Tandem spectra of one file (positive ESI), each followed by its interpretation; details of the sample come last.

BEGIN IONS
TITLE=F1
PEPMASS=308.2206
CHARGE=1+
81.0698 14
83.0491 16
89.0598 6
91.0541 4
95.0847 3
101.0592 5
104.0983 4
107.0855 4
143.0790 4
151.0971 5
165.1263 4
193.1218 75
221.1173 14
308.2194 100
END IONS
The ion is C18H30NO3+. Retention time: 313 s.
Fragment ions: m/z 308.2194 precursor; m/z 221.1173 C13H17O3+; m/z 193.1218 C12H17O2+; m/z 165.1263 C11H17O+; m/z 107.0855 C8H11+; m/z 101.0592 C5H9O2+; m/z 95.0847 C7H11+; m/z 91.0541 C7H7+; m/z 83.0491 C5H7O+; m/z 81.0698 C6H9+

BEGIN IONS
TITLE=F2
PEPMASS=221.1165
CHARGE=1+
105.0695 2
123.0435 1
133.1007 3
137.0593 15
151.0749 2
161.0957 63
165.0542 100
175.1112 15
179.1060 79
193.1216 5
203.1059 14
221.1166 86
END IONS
The ion is C13H17O3+. Retention time: 311 s.
Fragment ions: m/z 221.1166 precursor; m/z 203.1059 C13H15O2+; m/z 193.1216 C12H17O2+; m/z 179.1060 C11H15O2+; m/z 175.1112 C12H15O+; m/z 165.0542 C9H9O3+; m/z 161.0957 C11H13O+; m/z 137.0593 C8H9O2+

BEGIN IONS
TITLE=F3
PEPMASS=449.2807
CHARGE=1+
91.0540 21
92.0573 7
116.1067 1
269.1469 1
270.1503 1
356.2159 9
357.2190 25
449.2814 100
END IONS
No annotation. Retention time: 314 s.

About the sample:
Organism: Homo sapiens
Mass spectrometer: Q Exactive
This injection: clinical group: no disease reported; extract: methanol-water (1:1); method: C18 reverse phase, ESI positive, Q Exactive; material: tooth powder
Project: phase2 1000 teeth
Tags: Teeth, Stains
